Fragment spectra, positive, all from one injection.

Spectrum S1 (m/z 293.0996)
88.0390 <1.4> <C3H6NO2+>, 114.0553 <3.2> <C5H8NO2+>, 132.0663 <38.8> <C5H10NO3+>, 133.0709 <2.5>, 160.0617 <100.0> <C6H10NO4+ (piece *CCN(CC(=O)O)CC(=O)O)>, 161.0652 <8.2>, 247.0941 <3.6> <C9H15N2O6+ (loss of CH2O2)>, 293.0995 <28.8> <C10H17N2O8+ precursor>
ID: Level 2: EDTA | C10H16N2O8 | [M+H]+ | O=C(O)CN(CCN(CC(=O)O)CC(=O)O)CC(=O)O. Compound class: Organic acids and derivatives > Carboxylic acids and derivatives. Observed at 0.3 min.

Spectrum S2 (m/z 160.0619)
86.0609 <4.9> <C4H8NO+ (loss of C2H2O3)>, 88.0391 <10.3> <C3H6NO2+ (loss of C3H4O2)>, 102.0563 <5.1> <C4H8NO2+ (loss of C2H2O2)>, 103.0297 <1.4>, 104.0701 <1.8>, 113.0779 <1.9>, 114.0567 <30.0> <C5H8NO2+ (loss of CH2O2)>, 115.0555 <2.3>, 132.0663 <100.0> <C5H10NO3+ (loss of CO)>, 160.0612 <100.0> <C6H10NO4+ precursor>
ID: Composition C6H10NO4+; not identified further. Possibly formed in the source. Observed at 0.3 min.

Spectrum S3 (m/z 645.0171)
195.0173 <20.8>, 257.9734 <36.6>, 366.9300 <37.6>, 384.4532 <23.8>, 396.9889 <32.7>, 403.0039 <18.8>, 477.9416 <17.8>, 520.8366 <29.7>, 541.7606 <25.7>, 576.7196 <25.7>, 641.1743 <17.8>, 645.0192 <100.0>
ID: Unknown. Observed at 1.8 min.

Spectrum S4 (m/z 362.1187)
114.8749 <1.3>, 120.0846 <1.5> <C5H14NS+>, 121.0835 <1.7>, 131.1184 <1.1>, 136.0771 <1.0> <C8H10NO+ (piece *c1ncc(C)c(OC)c1C)>, 138.0568 <1.1>, 149.0719 <12.1> <C8H9N2O+ (piece *c1nc2ccc(OC)cc2[nH]1)>, 150.0928 <16.1> <C9H12NO+ (piece *Cc1ncc(C)c(OC)c1C)>, 151.1008 <1.3>, 166.0873 <2.4> <C9H12NO2+>, 168.0771 <1.5> <C7H10N3O2+>, 168.1022 <8.4> <C9H14NO2+>, 169.1033 <1.6>, 195.0240 <7.7>, 197.0339 <1.3>, 214.0551 <9.5> <C9H12NO3S+ (piece *S(=O)(=O)Cc1ncc(C)c(OC)c1C)>, 267.2336 <1.0>, 283.1340 <2.5>, 298.1573 <14.8> <C17H20N3O2+ (loss of O2S)>, 299.1573 <4.3>, 323.0148 <1.0>, 362.1196 <100.0> <C17H20N3O4S+ precursor>
ID: [M+H]+ of C17H19N3O4S: Omeprazole sulfone, COc1ccc2nc(S(=O)(=O)Cc3ncc(C)c(OC)c3C)[nH]c2c1. Class: Benzimidazoles. Observed at 3.0 min.
Structure candidates for C17H19N3O4S [M+H]+, most likely first: Omeprazole sulfone, COc1ccc2nc(S(=O)(=O)Cc3ncc(C)c(OC)c3C)[nH]c2c1 (0.93) | other (0.07)

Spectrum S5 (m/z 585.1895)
132.0661 <3.3>, 160.0613 <26.4> <C6H10NO4+>, 161.0650 <1.3>, 247.0928 <1.4>, 293.0998 <100.0>, 294.1021 <10.4>, 295.1032 <2.4>
ID: Composition C20H33N4O16+; not identified further. Class: Carboxylic acids and derivatives. Observed at 0.4 min.

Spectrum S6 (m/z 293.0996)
114.0559 <2.5>, 132.0665 <27.5> <C5H10NO3+>, 133.0694 <1.6>, 160.0620 <100.0> <C6H10NO4+ (piece *CCN(CC(=O)O)CC(=O)O)>, 161.0653 <7.3>, 247.0945 <3.6>, 293.1001 <35.3> <C10H17N2O8+ precursor>
ID: [M+H]+ of C10H16N2O8: EDTA, O=C(O)CN(CCN(CC(=O)O)CC(=O)O)CC(=O)O. Class: Carboxylic acids and derivatives. Observed at 0.3 min.
Structure candidates for C10H16N2O8 [M+H]+, most likely first: EDTA, O=C(O)CN(CCN(CC(=O)O)CC(=O)O)CC(=O)O (0.94) | other (0.06)

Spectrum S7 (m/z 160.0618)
86.0601 <8.6> <C4H8NO+ (loss of C2H2O3)>, 88.0386 <9.3> <C3H6NO2+ (loss of C3H4O2)>, 104.0706 <1.5>, 113.0247 <2.2>, 114.0566 <20.7> <C5H8NO2+ (loss of CH2O2)>, 114.0815 <1.0>, 129.0616 <1.5>, 132.0330 <1.5>, 132.0654 <63.7> <C5H10NO3+ (loss of CO)>, 133.0738 <4.4>, 160.0617 <100.0> <C6H10NO4+ precursor>
ID: Composition C6H10NO4+; not identified further. Possibly formed in the source. Observed at 0.4 min.

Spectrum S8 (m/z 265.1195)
83.0998 <2.3>, 84.0462 <4.3> <C4H6NO+>, 91.0546 <8.7> <C7H7+>, 101.1354 <2.6>, 129.0671 <18.5> <C5H9N2O2+>, 130.0509 <100.0> <C5H8NO3+>, 131.0512 <7.1>, 136.0221 <5.4>, 137.0815 <4.8>, 147.0773 <15.2> <C5H11N2O3+>, 219.1120 <3.4>, 247.0461 <3.6>, 248.0966 <13.9>, 253.9701 <6.4>
ID: Formula C13H16N2O4, ion [M+H]+. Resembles Phenylacetylglutamine (O=C(Cc1ccccc1)NC(CCC(N)=O)C(=O)O) but not peak for peak; possibly an isomer. (Organic acids and derivatives / Carboxylic acids and derivatives). Observed at 2.2 min.

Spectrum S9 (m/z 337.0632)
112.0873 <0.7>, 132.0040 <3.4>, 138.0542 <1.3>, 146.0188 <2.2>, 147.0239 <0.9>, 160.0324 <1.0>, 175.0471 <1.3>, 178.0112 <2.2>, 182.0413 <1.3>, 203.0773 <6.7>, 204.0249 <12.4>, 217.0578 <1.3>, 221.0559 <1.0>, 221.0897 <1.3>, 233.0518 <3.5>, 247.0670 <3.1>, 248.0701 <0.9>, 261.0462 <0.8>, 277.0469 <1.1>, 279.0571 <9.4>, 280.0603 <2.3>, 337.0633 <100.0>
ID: Not annotated. Observed at 0.3 min.

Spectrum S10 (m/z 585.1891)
132.0666 <4.6> <C5H10NO3+>, 160.0616 <29.9> <C6H10NO4+>, 161.0660 <2.2>, 247.0943 <1.7>, 293.1002 <100.0>, 294.1019 <14.3>, 295.1024 <1.6>
ID: Composition C20H33N4O16+; not identified further. Class: Carboxylic acids and derivatives. Observed at 0.3 min.

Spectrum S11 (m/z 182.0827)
119.0509 <10.1> <C8H7O+ (loss of CH5NO2)>, 123.0441 <13.5> <C7H7O2+ (loss of C2H5NO)>, 133.8696 <1.5>, 136.0500 <1.3>, 136.0766 <100.0> <C8H10NO+ (loss of CH2O2)>, 137.0787 <1.2>, 147.0470 <14.3>, 148.0479 <1.6>, 164.8072 <1.6>, 164.9674 <1.5>, 165.0569 <68.4>, 166.0576 <4.5>, 182.0833 <46.9> <C9H12NO3+ precursor>
ID: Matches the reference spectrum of Tyrosine. Formula C9H11NO3, ion [M+H]+, structure NC(Cc1ccc(O)cc1)C(=O)O. Belongs to Organic acids and derivatives / Carboxylic acids and derivatives. Observed at 0.4 min.

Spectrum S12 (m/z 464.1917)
137.0599 <4.0>, 161.0605 <1.8>, 175.0761 <2.4>, 176.0792 <2.3>, 189.0511 <2.3>, 203.0716 <30.6> <C12H11O3+>, 204.0721 <2.5>, 275.9842 <2.3>, 287.7185 <2.0>, 288.1615 <100.0> <C17H22NO3+>, 289.1654 <20.5>, 290.1806 <3.5>, 292.1880 <3.0>, 299.1680 <2.0>, 321.0507 <2.4>, 335.2437 <1.9>, 344.9785 <3.4>, 386.1027 <1.8>, 424.7822 <2.7>, 429.0522 <1.8>, 433.1348 <1.9>, 464.1935 <62.5> <C23H30NO9+ precursor>
ID: Likely formula C23H29NO9 ([M+H]+, ion C23H30NO9+). Class: Organooxygen compounds. Observed at 3.0 min.
Structure candidates for C23H29NO9 [M+H]+, most likely first: COc1cc(C=CC=CC(=O)N2CCCCC2)ccc1OC1OC(C(=O)O)C(O)C(O)C1O (in silico) (0.20) | other (0.80)

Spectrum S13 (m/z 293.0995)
114.0558 <2.5>, 132.0664 <27.7> <C5H10NO3+>, 133.0692 <1.5>, 160.0618 <100.0> <C6H10NO4+ (piece *CCN(CC(=O)O)CC(=O)O)>, 161.0653 <8.0>, 247.0944 <4.5> <C9H15N2O6+ (loss of CH2O2)>, 293.0999 <32.7> <C10H17N2O8+ precursor>
ID: [M+H]+ of C10H16N2O8: EDTA, O=C(O)CN(CCN(CC(=O)O)CC(=O)O)CC(=O)O. Class: Carboxylic acids and derivatives. Observed at 0.3 min.
Structure candidates for C10H16N2O8 [M+H]+, most likely first: EDTA, O=C(O)CN(CCN(CC(=O)O)CC(=O)O)CC(=O)O (0.94) | other (0.06)

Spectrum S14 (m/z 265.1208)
91.0522 <5.1>, 129.0683 <11.7> <C10H9+>, 130.0504 <100.0> <C5H8NO3+ (piece *C(CCC(N)=O)C(=O)O)>, 131.0538 <10.4>, 131.9981 <7.4>, 136.0785 <4.7>, 137.0782 <7.2>, 147.0782 <17.0> <C5H11N2O3+ (piece *NC(CCC(N)=O)C(=O)O)>, 219.0221 <7.0>, 248.0888 <5.5>, 248.9429 <6.1>, 255.9201 <5.1>, 265.1241 <19.4>
ID: [M+H]+ of C13H16N2O4: Phenylacetylglutamine, NC(=O)CCC(NC(=O)Cc1ccccc1)C(=O)O. Class: Carboxylic acids and derivatives. Observed at 2.2 min.
Structure candidates for C13H16N2O4 [M+H]+, most likely first: Phenylacetylglutamine, NC(=O)CCC(NC(=O)Cc1ccccc1)C(=O)O (0.93) | other (0.07)

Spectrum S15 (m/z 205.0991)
117.0526 <5.0>, 118.0670 <11.0> <C8H8N+ (loss of C3H5NO2)>, 130.0657 <3.7> <C9H8N+ (loss of C2H5NO2)>, 143.0702 <5.1>, 144.0830 <7.1>, 146.0603 <34.6> <C9H8NO+ (loss of C2H5NO)>, 148.0739 <5.4>, 159.0896 <8.2>, 163.0421 <7.8>, 170.0607 <3.3> <C11H8NO+ (loss of H2O + NH3)>, 187.9933 <6.8>, 188.0725 <100.0> <C11H10NO2+ (loss of NH3)>, 188.1366 <3.0>, 189.0783 <8.7>, 205.0994 <9.8> <C11H13N2O2+ precursor>
ID: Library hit: Tryptophan; C11H12N2O2; [M+H]+; NC(Cc1c[nH]c2ccccc12)C(=O)O. The spectrum does not separate it from O=C(O)CNCc1c[nH]c2ccccc12. Belongs to Organoheterocyclic compounds / Indoles and derivatives. Observed at 1.2 min.

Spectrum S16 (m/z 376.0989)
106.0903 <3.1>, 134.0506 <3.7>, 135.0677 <3.9>, 149.0224 <3.5>, 149.0714 <100.0> <C8H9N2O+>, 150.0733 <6.8>, 152.0692 <5.9>, 179.0298 <15.0>, 180.0714 <3.7>, 181.0744 <16.2> <C12H9N2+>, 198.0779 <13.3>, 206.0705 <3.2>, 210.0255 <18.1>, 211.0277 <3.2>, 212.0163 <3.3>, 212.1062 <4.1>, 228.0319 <72.2>, 229.0423 <6.9>, 230.0434 <3.1>, 249.0709 <4.5>, 359.0795 <3.1>, 376.1031 <5.3>
ID: [M+H]+ of C17H17N3O5S; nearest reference COc1ccc2[nH]c(S(=O)Cc3ncc(C(=O)O)c(OC)c3C)nc2c1, or a close isomer. Observed at 2.6 min.

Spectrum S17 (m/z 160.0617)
86.0596 <10.4> <C4H8NO+ (loss of C2H2O3)>, 88.0406 <14.9> <C3H6NO2+ (loss of C3H4O2)>, 102.0566 <5.1> <C4H8NO2+ (loss of C2H2O2)>, 108.0650 <2.5>, 114.0539 <20.3> <C5H8NO2+ (loss of CH2O2)>, 132.0672 <100.0> <C5H10NO3+ (loss of CO)>, 133.0704 <2.3>, 133.9011 <2.7>, 134.0730 <1.4>, 160.0624 <90.3>
ID: Composition C6H10NO4+; not identified further. Possibly formed in the source. Observed at 0.4 min.

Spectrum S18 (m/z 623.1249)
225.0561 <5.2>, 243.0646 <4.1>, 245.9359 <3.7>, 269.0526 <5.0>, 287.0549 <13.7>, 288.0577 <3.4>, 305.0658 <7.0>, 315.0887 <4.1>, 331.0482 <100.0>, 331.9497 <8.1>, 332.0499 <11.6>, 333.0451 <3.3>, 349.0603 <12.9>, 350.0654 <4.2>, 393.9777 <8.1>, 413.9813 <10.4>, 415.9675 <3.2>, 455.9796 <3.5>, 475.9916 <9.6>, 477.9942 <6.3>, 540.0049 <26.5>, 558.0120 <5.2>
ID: Unknown. Observed at 0.4 min.

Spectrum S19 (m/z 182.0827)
91.0561 <1.0>, 95.0489 <1.2>, 119.0497 <4.0> <C8H7O+ (loss of CH5NO2)>, 121.0647 <2.0>, 123.0445 <12.3> <C7H7O2+ (loss of C2H5NO)>, 124.0493 <1.1>, 136.0762 <100.0> <C8H10NO+ (loss of CH2O2)>, 137.0809 <5.9>, 147.0462 <8.1>, 151.0049 <1.9>, 156.0213 <1.3>, 165.0118 <1.7>, 165.0563 <80.0> <C9H9O3+ (loss of NH3)>, 166.0591 <4.2>, 182.0827 <41.7> <C9H12NO3+ precursor>
ID: Putatively Tyrosine (C9H11NO3, [M+H]+): c1(O)ccc(CC(N)C(=O)O)cc1. Belongs to Organic acids and derivatives / Carboxylic acids and derivatives. Observed at 0.4 min.

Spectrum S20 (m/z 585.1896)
132.0658 <2.8>, 160.0615 <18.9> <C6H10NO4+>, 161.0653 <1.7>, 293.1002 <100.0>, 294.1025 <14.4>, 295.1066 <2.8>
ID: Composition C20H33N4O16+; not identified further. Class: Carboxylic acids and derivatives. Observed at 0.3 min.

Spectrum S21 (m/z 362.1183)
106.0898 <0.8>, 120.0805 <3.5> <C8H10N+>, 136.0771 <1.9> <C8H10NO+>, 137.0803 <1.1>, 149.0717 <17.3> <C8H9N2O+>, 150.0929 <12.9>, 151.0988 <5.2>, 152.1057 <0.8> <C9H14NO+>, 166.0879 <3.5>, 167.0894 <0.9>, 168.1038 <16.0> <C9H14NO2+>, 169.1050 <1.5>, 195.0230 <7.6>, 196.0210 <1.5>, 214.0535 <6.9> <C9H12NO3S+>, 215.0522 <1.0>, 266.1313 <0.7>, 283.1295 <2.1>, 298.1559 <11.4> <C17H20N3O2+ (loss of O2S)>, 299.1660 <2.3>, 300.1649 <0.8>, 362.1194 <100.0> <C17H20N3O4S+ precursor>
ID: C17H19N3O4S, [M+H]+: Omeprazole sulfone or an isomer (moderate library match). COc1ccc2[nH]c(S(=O)(=O)Cc3ncc(C)c(OC)c3C)nc2c1. Class: Benzimidazoles. Observed at 3.0 min.

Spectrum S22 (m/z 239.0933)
91.0528 <1.3>, 140.9670 <1.5>, 147.0829 <2.4>, 148.0902 <1.4>, 151.0408 <1.6>, 165.0584 <5.8>, 166.0574 <1.4>, 175.0822 <1.3>, 177.0934 <3.6>, 179.0719 <78.8> <C10H11O3+ (loss of C2H4O2)>, 179.1468 <1.4>, 180.0744 <16.5>, 181.0748 <2.2>, 193.0480 <2.6>, 193.0870 <83.3> <C11H13O3+ (loss of CH2O2)>, 194.0904 <13.6>, 195.1087 <1.9>, 203.0715 <1.9>, 221.0814 <25.2> <C12H13O4+ (loss of H2O)>, 222.0903 <3.8>, 223.0898 <2.2>, 239.0924 <100.0> <C12H15O5+ precursor>
ID: Likely formula C12H14O5 ([M+H]+, ion C12H15O5+). Observed at 2.7 min.
Structure candidates for C12H14O5 [M+H]+, most likely first: 3-carboxy-4-methyl-5-propylene-2-furanpropanoic acid, CC=Cc1oc(CCC(=O)O)c(C(=O)O)c1C (0.35) | 3,4-dimethyl-5-carboxyethyl-2-furanacrylic acid, Cc1c(C=CC(=O)O)oc(CCC(=O)O)c1C (0.14) | CC1=CC(=O)C(CC(=O)O)(CC(=O)O)C(C)=C1 (0.04) | CC1=CC=C(C)C(CC(=O)O)(CC(=O)O)C1=O (0.03) | other (0.44)

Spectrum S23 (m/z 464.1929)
171.0457 <3.2>, 181.0909 <3.2>, 202.0547 <3.2>, 203.0710 <41.3> <C12H11O3+>, 204.0753 <8.2>, 205.0827 <3.3>, 210.0890 <3.2>, 238.0143 <3.2>, 238.9107 <4.5>, 252.9319 <3.9>, 276.0961 <3.2>, 288.1261 <3.6>, 288.1606 <100.0> <C17H22NO3+>, 289.0980 <3.3>, 289.1626 <17.1>, 300.1248 <3.6>, 337.2455 <4.0>, 378.8534 <3.2>, 393.9895 <3.6>, 404.8123 <3.5>, 409.2926 <3.5>, 464.1948 <43.6> <C23H30NO9+ precursor>
ID: Likely formula C23H29NO9 ([M+H]+, ion C23H30NO9+). Class: Organooxygen compounds. Observed at 3.0 min.
Structure candidates for C23H29NO9 [M+H]+, most likely first: COc1cc(C=CC=CC(=O)N2CCCCC2)ccc1OC1OC(C(=O)O)C(O)C(O)C1O (in silico) (0.20) | other (0.80)

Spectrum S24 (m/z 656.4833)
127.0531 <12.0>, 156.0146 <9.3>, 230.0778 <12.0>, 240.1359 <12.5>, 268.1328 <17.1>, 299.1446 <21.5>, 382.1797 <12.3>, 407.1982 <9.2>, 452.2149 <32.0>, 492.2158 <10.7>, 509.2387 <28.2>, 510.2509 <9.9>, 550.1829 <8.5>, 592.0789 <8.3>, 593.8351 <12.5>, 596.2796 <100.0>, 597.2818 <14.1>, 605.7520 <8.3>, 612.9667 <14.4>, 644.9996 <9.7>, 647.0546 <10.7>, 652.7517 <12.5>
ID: No confident match or formula. Observed at 2.4 min.

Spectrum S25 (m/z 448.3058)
76.0402 <7.6> <C2H6NO2+>, 81.0691 <9.6> <C6H9+>, 84.9156 <7.8>, 123.1149 <8.7> <C9H15+>, 147.1204 <7.2>, 159.1258 <8.9>, 185.1355 <10.2>, 193.1666 <9.6>, 210.1315 <7.6> <C8H20NO5+>, 213.1659 <7.4> <C16H21+>, 227.1370 <11.3>, 243.1721 <8.3> <C17H23O+>, 264.1558 <7.2>, 296.2486 <9.4>, 320.2566 <9.4> <C20H34NO2+>, 337.1187 <8.9>, 337.2573 <16.6>, 338.2571 <10.2>, 339.2489 <13.9>, 357.1014 <7.0>, 412.2865 <100.0> <C26H38NO3+ (loss of 2 H2O)>, 413.2941 <42.5>
ID: Composition C26H42NO5+; not identified further. Class: Steroids and steroid derivatives. Observed at 3.4 min.
Structure candidates for C26H43NO6 [M+H-H2O]+, most likely first: CC(CCC(=O)NCC(=O)O)C1CCC2C3CC(O)C4CC(O)CCC4(C)C3CC(O)C12C (0.15) | other (0.85)

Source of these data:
Species: Homo sapiens
MS platform: maXis
Preparation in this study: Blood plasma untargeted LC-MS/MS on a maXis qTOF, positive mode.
Clinical group: before antibiotics
Treatment: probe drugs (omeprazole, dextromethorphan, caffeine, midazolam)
Material: blood plasma
Method: LC-MS/MS positive mode maXis
Time: 300 min after dosing
Project: INN - Drug Metabolism Blood
Repository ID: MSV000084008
